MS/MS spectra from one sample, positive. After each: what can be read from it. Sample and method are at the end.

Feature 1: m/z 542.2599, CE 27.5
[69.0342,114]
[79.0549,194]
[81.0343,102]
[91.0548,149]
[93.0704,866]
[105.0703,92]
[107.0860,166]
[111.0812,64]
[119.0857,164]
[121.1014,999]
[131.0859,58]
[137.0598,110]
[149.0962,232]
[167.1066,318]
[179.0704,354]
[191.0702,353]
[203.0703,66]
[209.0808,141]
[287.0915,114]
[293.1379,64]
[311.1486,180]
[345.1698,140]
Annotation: Likely formula C26H36O11 ([M+NH4]+, ion C26H40NO11+). (p = 0.99).
Annotated peaks: 69.0342 = C4H5O+; 79.0549 = C6H7+; 81.0343 = C5H5O+; 91.0548 = C7H7+; 93.0704 = C7H9+; 105.0703 = C8H9+; 107.0860 = C8H11+; 111.0812 = C7H11O+; 119.0857 = C9H11+; 121.1014 = C9H13+; 131.0859 = C10H11+; 137.0598 = C8H9O2+; 149.0962 = C10H13O+; 167.1066 = C10H15O2+; 179.0704 = C10H11O3+; 191.0702 = C11H11O3+; 203.0703 = C12H11O3+; 209.0808 = C11H13O4+; 287.0915 = C16H15O5+; 293.1379 = C16H21O5+; 311.1486 = C16H23O6+; 345.1698 = C20H25O5+

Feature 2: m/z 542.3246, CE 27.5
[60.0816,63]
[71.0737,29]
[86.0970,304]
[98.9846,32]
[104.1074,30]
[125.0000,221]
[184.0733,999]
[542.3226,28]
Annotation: Fragments are those of a lysophosphatidylcholine. Mass fits LPC 20:5, C28H48NO7P, as [M+H]+.
Annotated peaks: 60.0816 = C3H10N+; 86.0970 = C5H12N+; 125.0000 = C2H6O4P+; 184.0733 = C5H15NO4P+; 542.3226 = precursor

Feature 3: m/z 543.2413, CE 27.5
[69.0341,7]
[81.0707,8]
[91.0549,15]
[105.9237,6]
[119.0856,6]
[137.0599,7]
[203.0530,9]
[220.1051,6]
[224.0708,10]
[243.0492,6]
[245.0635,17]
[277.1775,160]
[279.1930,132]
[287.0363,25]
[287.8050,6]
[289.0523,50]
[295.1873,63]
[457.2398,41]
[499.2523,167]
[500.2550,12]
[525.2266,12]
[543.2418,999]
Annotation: Likely formula C24H40O12 ([M+Na]+, ion C24H40NaO12+). (p = 0.91).
Annotated peaks: 69.0341 = C4H5O+; 81.0707 = C6H9+; 91.0549 = C7H7+; 137.0599 = C8H9O2+; 203.0530 = C6H12NaO6+; 245.0635 = C8H14NaO7+; 277.1775 = C15H26NaO3+; 279.1930 = C15H28NaO3+; 289.0523 = C9H14NaO9+; 295.1873 = C15H28NaO4+; 457.2398 = C21H38NaO9+ (C3H2O3 lost); 499.2523 = C23H40NaO10+ (CO2 lost); 543.2418 = precursor

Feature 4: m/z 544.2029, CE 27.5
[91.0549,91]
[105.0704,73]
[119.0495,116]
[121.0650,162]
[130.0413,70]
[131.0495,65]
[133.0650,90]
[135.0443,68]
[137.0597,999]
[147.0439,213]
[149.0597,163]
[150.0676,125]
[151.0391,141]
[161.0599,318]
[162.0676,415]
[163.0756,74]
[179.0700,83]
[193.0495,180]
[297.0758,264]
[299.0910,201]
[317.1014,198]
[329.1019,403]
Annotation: Likely formula C24H30O13 ([M+NH4]+, ion C24H34NO13+). Likely class: Lignan glycosides. (p = 0.98).
Annotated peaks: 91.0549 = C7H7+; 105.0704 = C8H9+; 119.0495 = C8H7O+; 121.0650 = C8H9O+; 131.0495 = C9H7O+; 133.0650 = C9H9O+; 135.0443 = C8H7O2+; 137.0597 = C8H9O2+; 147.0439 = C9H7O2+; 149.0597 = C9H9O2+; 150.0676 = C9H10O2+•; 151.0391 = C8H7O3+; 161.0599 = C10H9O2+; 162.0676 = C10H10O2+•; 163.0756 = C10H11O2+; 179.0700 = C10H11O3+; 193.0495 = C10H9O4+; 297.0758 = C17H13O5+; 299.0910 = C17H15O5+; 317.1014 = C17H17O6+

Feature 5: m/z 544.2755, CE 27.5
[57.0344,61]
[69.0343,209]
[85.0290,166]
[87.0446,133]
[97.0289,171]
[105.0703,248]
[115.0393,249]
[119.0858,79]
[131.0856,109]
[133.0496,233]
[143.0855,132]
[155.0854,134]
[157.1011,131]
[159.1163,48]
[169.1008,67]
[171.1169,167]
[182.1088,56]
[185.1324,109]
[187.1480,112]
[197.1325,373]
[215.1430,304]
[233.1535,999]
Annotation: Likely formula C26H38O11 ([M+NH4]+, ion C26H42NO11+). (p = 0.97).
Annotated peaks: 57.0344 = C3H5O+; 69.0343 = C4H5O+; 85.0290 = C4H5O2+; 87.0446 = C4H7O2+; 97.0289 = C5H5O2+; 105.0703 = C8H9+; 115.0393 = C5H7O3+; 119.0858 = C9H11+; 131.0856 = C10H11+; 133.0496 = C5H9O4+; 143.0855 = C11H11+; 155.0854 = C12H11+; 157.1011 = C12H13+; 159.1163 = C12H15+; 169.1008 = C13H13+; 171.1169 = C13H15+; 185.1324 = C14H17+; 187.1480 = C14H19+; 197.1325 = C15H17+; 215.1430 = C15H19O+; 233.1535 = C15H21O2+

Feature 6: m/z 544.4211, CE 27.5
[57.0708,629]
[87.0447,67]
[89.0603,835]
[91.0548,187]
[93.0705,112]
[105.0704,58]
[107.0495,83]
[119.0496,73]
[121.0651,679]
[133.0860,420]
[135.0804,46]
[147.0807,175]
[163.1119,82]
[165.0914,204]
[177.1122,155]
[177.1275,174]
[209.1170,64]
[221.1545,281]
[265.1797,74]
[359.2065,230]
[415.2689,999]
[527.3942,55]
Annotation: Likely formula C30H54O7 ([M+NH4]+, ion C30H58NO7+). Likely class: Benzene and substituted derivatives. (p = 0.98).
Annotated peaks: 57.0708 = C4H9+; 87.0447 = C4H7O2+; 91.0548 = C7H7+; 93.0705 = C7H9+; 105.0704 = C8H9+; 107.0495 = C7H7O+; 119.0496 = C8H7O+; 121.0651 = C8H9O+; 135.0804 = C9H11O+; 147.0807 = C10H11O+; 163.1119 = C11H15O+; 165.0914 = C10H13O2+; 177.1275 = C12H17O+; 209.1170 = C12H17O3+; 221.1545 = C14H21O2+; 265.1797 = C16H25O3+; 359.2065 = C18H31O7+; 415.2689 = C22H39O7+; 527.3942 = C30H55O7+ (NH3 lost)

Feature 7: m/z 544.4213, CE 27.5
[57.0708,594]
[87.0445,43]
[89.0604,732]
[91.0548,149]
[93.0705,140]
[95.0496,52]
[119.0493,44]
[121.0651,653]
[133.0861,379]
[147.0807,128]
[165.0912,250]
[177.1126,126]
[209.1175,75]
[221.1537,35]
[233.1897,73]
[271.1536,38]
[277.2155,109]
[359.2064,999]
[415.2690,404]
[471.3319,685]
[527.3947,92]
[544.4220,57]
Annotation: Likely formula C30H54O7 ([M+NH4]+, ion C30H58NO7+). Likely class: Benzene and substituted derivatives. (p = 0.98).
Annotated peaks: 57.0708 = C4H9+; 87.0445 = C4H7O2+; 91.0548 = C7H7+; 93.0705 = C7H9+; 95.0496 = C6H7O+; 119.0493 = C8H7O+; 121.0651 = C8H9O+; 147.0807 = C10H11O+; 165.0912 = C10H13O2+; 209.1175 = C12H17O3+; 233.1897 = C16H25O+; 277.2155 = C18H29O2+; 359.2064 = C18H31O7+; 415.2690 = C22H39O7+; 471.3319 = C26H47O7+ (C4H11N lost); 527.3947 = C30H55O7+ (NH3 lost); 544.4220 = precursor

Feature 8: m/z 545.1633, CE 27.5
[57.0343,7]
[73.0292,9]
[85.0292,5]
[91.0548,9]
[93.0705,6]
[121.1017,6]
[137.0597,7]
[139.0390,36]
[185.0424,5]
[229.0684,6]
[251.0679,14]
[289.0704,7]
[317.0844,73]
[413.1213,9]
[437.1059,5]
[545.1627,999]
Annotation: Likely formula C25H30O12 ([M+Na]+, ion C25H30NaO12+). (p = 0.99).
Annotated peaks: 57.0343 = C3H5O+; 73.0292 = C3H5O2+; 85.0292 = C4H5O2+; 91.0548 = C7H7+; 93.0705 = C7H9+; 121.1017 = C9H13+; 137.0597 = C8H9O2+; 139.0390 = C7H7O3+; 185.0424 = C6H10NaO5+; 229.0684 = C8H14NaO6+; 251.0679 = C14H12NaO3+; 289.0704 = C15H13O6+; 317.0844 = C11H18NaO9+; 413.1213 = C20H22NaO8+; 437.1059 = C18H22NaO11+; 545.1627 = precursor

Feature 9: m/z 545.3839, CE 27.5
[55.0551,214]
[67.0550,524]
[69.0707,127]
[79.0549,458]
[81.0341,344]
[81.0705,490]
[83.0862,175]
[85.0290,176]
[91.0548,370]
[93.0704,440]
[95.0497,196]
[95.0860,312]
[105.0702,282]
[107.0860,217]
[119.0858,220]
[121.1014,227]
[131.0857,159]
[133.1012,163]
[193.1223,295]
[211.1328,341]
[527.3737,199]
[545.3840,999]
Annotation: Composition C33H53O6+; not identified further. (p = 0.94).
Annotated peaks: 55.0551 = C4H7+; 67.0550 = C5H7+; 69.0707 = C5H9+; 79.0549 = C6H7+; 81.0341 = C5H5O+; 81.0705 = C6H9+; 83.0862 = C6H11+; 85.0290 = C4H5O2+; 91.0548 = C7H7+; 93.0704 = C7H9+; 95.0497 = C6H7O+; 95.0860 = C7H11+; 105.0702 = C8H9+; 107.0860 = C8H11+; 119.0858 = C9H11+; 121.1014 = C9H13+; 131.0857 = C10H11+; 133.1012 = C10H13+; 193.1223 = C12H17O2+; 211.1328 = C12H19O3+; 527.3737 = C33H51O5+ (H2O lost); 545.3840 = precursor

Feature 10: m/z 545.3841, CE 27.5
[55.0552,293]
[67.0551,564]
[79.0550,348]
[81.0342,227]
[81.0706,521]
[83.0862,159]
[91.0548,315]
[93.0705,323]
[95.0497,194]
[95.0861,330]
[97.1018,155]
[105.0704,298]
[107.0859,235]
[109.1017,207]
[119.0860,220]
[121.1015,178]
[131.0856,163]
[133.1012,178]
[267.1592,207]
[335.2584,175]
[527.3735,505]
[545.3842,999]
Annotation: Composition C33H53O6+; not identified further. (p = 0.94).
Annotated peaks: 55.0552 = C4H7+; 67.0551 = C5H7+; 79.0550 = C6H7+; 81.0342 = C5H5O+; 81.0706 = C6H9+; 83.0862 = C6H11+; 91.0548 = C7H7+; 93.0705 = C7H9+; 95.0497 = C6H7O+; 95.0861 = C7H11+; 97.1018 = C7H13+; 105.0704 = C8H9+; 107.0859 = C8H11+; 109.1017 = C8H13+; 119.0860 = C9H11+; 121.1015 = C9H13+; 131.0856 = C10H11+; 133.1012 = C10H13+; 267.1592 = C15H23O4+; 335.2584 = C21H35O3+; 527.3735 = C33H51O5+ (H2O lost); 545.3842 = precursor

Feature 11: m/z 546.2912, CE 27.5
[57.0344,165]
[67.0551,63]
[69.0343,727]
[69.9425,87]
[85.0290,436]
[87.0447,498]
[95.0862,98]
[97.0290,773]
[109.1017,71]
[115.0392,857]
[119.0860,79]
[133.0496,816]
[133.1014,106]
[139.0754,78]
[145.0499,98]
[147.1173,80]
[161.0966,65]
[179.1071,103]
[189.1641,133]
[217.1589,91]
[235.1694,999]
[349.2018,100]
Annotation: Likely formula C26H40O11 ([M+NH4]+, ion C26H44NO11+). (p = 0.96).
Annotated peaks: 57.0344 = C3H5O+; 67.0551 = C5H7+; 69.0343 = C4H5O+; 85.0290 = C4H5O2+; 87.0447 = C4H7O2+; 95.0862 = C7H11+; 97.0290 = C5H5O2+; 109.1017 = C8H13+; 115.0392 = C5H7O3+; 119.0860 = C9H11+; 133.0496 = C5H9O4+; 133.1014 = C10H13+; 139.0754 = C8H11O2+; 145.0499 = C6H9O4+; 147.1173 = C11H15+; 161.0966 = C11H13O+; 179.1071 = C11H15O2+; 189.1641 = C14H21+; 217.1589 = C15H21O+; 235.1694 = C15H23O2+; 349.2018 = C20H29O5+

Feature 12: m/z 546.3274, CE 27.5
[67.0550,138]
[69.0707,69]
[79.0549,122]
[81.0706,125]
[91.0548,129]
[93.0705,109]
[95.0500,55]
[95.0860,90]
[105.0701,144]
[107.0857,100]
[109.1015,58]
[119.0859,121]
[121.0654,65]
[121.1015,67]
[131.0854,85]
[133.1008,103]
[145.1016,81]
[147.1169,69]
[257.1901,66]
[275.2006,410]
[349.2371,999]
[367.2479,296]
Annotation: Likely formula C27H44O10 ([M+NH4]+, ion C27H48NO10+). Likely class: Fatty Acyls. (p = 0.99).
Annotated peaks: 67.0550 = C5H7+; 69.0707 = C5H9+; 79.0549 = C6H7+; 81.0706 = C6H9+; 91.0548 = C7H7+; 93.0705 = C7H9+; 95.0500 = C6H7O+; 95.0860 = C7H11+; 105.0701 = C8H9+; 107.0857 = C8H11+; 109.1015 = C8H13+; 119.0859 = C9H11+; 121.0654 = C8H9O+; 121.1015 = C9H13+; 131.0854 = C10H11+; 133.1008 = C10H13+; 145.1016 = C11H13+; 147.1169 = C11H15+; 257.1901 = C18H25O+; 275.2006 = C18H27O2+; 349.2371 = C21H33O4+; 367.2479 = C21H35O5+

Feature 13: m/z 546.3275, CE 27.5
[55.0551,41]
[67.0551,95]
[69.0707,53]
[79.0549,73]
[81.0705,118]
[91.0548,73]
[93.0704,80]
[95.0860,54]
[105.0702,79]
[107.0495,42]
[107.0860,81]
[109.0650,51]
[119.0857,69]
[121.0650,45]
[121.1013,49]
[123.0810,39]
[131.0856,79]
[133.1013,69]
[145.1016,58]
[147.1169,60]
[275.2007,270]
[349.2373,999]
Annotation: Likely formula C27H44O10 ([M+NH4]+, ion C27H48NO10+). Likely class: Fatty Acyls. (p = 0.99).
Annotated peaks: 55.0551 = C4H7+; 67.0551 = C5H7+; 69.0707 = C5H9+; 79.0549 = C6H7+; 81.0705 = C6H9+; 91.0548 = C7H7+; 93.0704 = C7H9+; 95.0860 = C7H11+; 105.0702 = C8H9+; 107.0495 = C7H7O+; 107.0860 = C8H11+; 109.0650 = C7H9O+; 119.0857 = C9H11+; 121.0650 = C8H9O+; 121.1013 = C9H13+; 131.0856 = C10H11+; 133.1013 = C10H13+; 145.1016 = C11H13+; 147.1169 = C11H15+; 275.2007 = C18H27O2+; 349.2373 = C21H33O4+

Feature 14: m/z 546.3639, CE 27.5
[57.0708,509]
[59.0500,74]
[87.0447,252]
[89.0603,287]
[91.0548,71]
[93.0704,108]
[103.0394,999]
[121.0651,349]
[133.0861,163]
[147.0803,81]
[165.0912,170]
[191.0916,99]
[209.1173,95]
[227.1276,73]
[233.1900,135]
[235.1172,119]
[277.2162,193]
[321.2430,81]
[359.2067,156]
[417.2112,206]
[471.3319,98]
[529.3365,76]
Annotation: Likely formula C28H48O9 ([M+NH4]+, ion C28H52NO9+). (p = 0.94).
Candidates for C28H48O9 [M+NH4]+, with the chance of each: CC(C)(C)CC(C)(C)c1ccc(OCCOCCOCCOCCOCCOCCOCC(=O)O)cc1 (in silico), p=0.22; CCCCCCCCc1ccc(OCCOCCOCCOCCOCCOCCOCC(=O)O)cc1, p=0.06; other, p=0.72
Annotated peaks: 57.0708 = C4H9+; 59.0500 = C3H7O+; 87.0447 = C4H7O2+; 89.0603 = C4H9O2+; 91.0548 = C7H7+; 93.0704 = C7H9+; 103.0394 = C4H7O3+; 121.0651 = C8H9O+; 133.0861 = C6H13O3+; 147.0803 = C10H11O+; 165.0912 = C10H13O2+; 191.0916 = C8H15O5+; 209.1173 = C12H17O3+; 227.1276 = C12H19O4+; 233.1900 = C16H25O+; 235.1172 = C10H19O6+; 277.2162 = C18H29O2+; 321.2430 = C20H33O3+; 359.2067 = C18H31O7+; 417.2112 = C20H33O9+; 471.3319 = C26H47O7+ (C2H5NO2 lost); 529.3365 = C28H49O9+ (NH3 lost)

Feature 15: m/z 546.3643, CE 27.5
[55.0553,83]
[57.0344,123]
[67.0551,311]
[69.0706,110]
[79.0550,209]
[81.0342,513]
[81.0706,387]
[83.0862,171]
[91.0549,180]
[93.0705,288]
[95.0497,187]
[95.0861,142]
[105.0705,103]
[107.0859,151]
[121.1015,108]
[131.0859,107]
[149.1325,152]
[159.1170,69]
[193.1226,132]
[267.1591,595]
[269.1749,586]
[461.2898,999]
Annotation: Likely formula C28H48O9 ([M+NH4]+, ion C28H52NO9+). Likely class: Fatty Acyls. (p = 0.99).
Annotated peaks: 57.0344 = C3H5O+; 67.0551 = C5H7+; 69.0706 = C5H9+; 79.0550 = C6H7+; 81.0342 = C5H5O+; 81.0706 = C6H9+; 83.0862 = C6H11+; 91.0549 = C7H7+; 93.0705 = C7H9+; 95.0497 = C6H7O+; 95.0861 = C7H11+; 105.0705 = C8H9+; 107.0859 = C8H11+; 121.1015 = C9H13+; 131.0859 = C10H11+; 149.1325 = C11H17+; 159.1170 = C12H15+; 193.1226 = C12H17O2+; 267.1591 = C15H23O4+; 269.1749 = C15H25O4+; 461.2898 = C27H41O6+ (CH11NO3 lost)

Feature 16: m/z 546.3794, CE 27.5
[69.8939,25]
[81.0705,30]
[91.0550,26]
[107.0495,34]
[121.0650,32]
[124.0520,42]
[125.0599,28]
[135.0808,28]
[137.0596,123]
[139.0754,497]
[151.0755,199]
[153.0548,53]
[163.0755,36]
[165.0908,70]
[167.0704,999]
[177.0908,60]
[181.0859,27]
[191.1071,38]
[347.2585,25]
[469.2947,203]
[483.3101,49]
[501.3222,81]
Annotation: Ion formula probably C32H52NO6+. (p = 0.63).
Annotated peaks: 137.0596 = C8H9O2+; 139.0754 = C8H11O2+; 151.0755 = C9H11O2+; 153.0548 = C8H9O3+; 165.0908 = C10H13O2+; 167.0704 = C9H11O3+; 177.0908 = C11H13O2+; 469.2947 = C29H41O5+ (C3H11NO lost); 483.3101 = C30H43O5+ (C2H9NO lost); 501.3222 = C30H45O6+ (C2H7N lost)

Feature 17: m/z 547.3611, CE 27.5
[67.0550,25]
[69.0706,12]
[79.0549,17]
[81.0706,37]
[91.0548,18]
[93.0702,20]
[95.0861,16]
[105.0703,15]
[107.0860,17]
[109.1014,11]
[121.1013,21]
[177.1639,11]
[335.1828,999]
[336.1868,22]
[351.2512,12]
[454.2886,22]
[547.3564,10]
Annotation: Not annotated.

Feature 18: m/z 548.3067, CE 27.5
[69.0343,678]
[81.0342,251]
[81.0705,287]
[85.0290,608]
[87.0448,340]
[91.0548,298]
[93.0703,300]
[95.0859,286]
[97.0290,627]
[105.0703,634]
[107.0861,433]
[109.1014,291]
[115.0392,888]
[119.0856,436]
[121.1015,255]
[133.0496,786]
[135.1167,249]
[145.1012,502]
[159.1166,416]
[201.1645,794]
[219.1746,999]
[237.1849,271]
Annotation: Likely formula C26H42O11 ([M+NH4]+, ion C26H46NO11+). (p = 0.92).
Annotated peaks: 69.0343 = C4H5O+; 81.0342 = C5H5O+; 81.0705 = C6H9+; 85.0290 = C4H5O2+; 87.0448 = C4H7O2+; 91.0548 = C7H7+; 93.0703 = C7H9+; 95.0859 = C7H11+; 97.0290 = C5H5O2+; 105.0703 = C8H9+; 107.0861 = C8H11+; 109.1014 = C8H13+; 115.0392 = C5H7O3+; 119.0856 = C9H11+; 121.1015 = C9H13+; 133.0496 = C5H9O4+; 135.1167 = C10H15+; 145.1012 = C11H13+; 159.1166 = C12H15+; 201.1645 = C15H21+; 219.1746 = C15H23O+; 237.1849 = C15H25O2+

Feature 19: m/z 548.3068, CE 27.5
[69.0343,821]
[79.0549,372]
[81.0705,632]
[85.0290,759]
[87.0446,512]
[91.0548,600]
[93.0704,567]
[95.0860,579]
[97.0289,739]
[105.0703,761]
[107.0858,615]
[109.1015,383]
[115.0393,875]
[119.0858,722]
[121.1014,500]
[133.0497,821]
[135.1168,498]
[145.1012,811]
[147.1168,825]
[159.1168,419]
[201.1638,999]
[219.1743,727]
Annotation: Likely formula C26H42O11 ([M+NH4]+, ion C26H46NO11+). Likely class: Prenol lipids. (p = 0.94).
Annotated peaks: 69.0343 = C4H5O+; 79.0549 = C6H7+; 81.0705 = C6H9+; 85.0290 = C4H5O2+; 87.0446 = C4H7O2+; 91.0548 = C7H7+; 93.0704 = C7H9+; 95.0860 = C7H11+; 97.0289 = C5H5O2+; 105.0703 = C8H9+; 107.0858 = C8H11+; 109.1015 = C8H13+; 115.0393 = C5H7O3+; 119.0858 = C9H11+; 121.1014 = C9H13+; 133.0497 = C5H9O4+; 135.1168 = C10H15+; 145.1012 = C11H13+; 147.1168 = C11H15+; 159.1168 = C12H15+; 201.1638 = C15H21+; 219.1743 = C15H23O+

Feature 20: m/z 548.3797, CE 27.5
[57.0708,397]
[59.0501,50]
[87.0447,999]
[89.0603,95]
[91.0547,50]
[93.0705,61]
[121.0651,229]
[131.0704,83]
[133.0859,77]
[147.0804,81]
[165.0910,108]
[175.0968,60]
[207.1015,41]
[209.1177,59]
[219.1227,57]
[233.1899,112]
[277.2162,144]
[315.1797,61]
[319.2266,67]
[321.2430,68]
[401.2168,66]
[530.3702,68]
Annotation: Likely formula C28H50O9 ([M+NH4]+, ion C28H54NO9+). (p = 0.93).
Annotated peaks: 57.0708 = C4H9+; 59.0501 = C3H7O+; 87.0447 = C4H7O2+; 89.0603 = C4H9O2+; 91.0547 = C7H7+; 93.0705 = C7H9+; 121.0651 = C8H9O+; 131.0704 = C6H11O3+; 133.0859 = C6H13O3+; 147.0804 = C10H11O+; 165.0910 = C10H13O2+; 175.0968 = C8H15O4+; 207.1015 = C12H15O3+; 209.1177 = C12H17O3+; 219.1227 = C10H19O5+; 233.1899 = C16H25O+; 277.2162 = C18H29O2+; 315.1797 = C16H27O6+; 530.3702 = C28H52NO8+ (H2O lost)

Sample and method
Study organism: Ardisia japonica
Mass spectrometer: Q Exactive
Study: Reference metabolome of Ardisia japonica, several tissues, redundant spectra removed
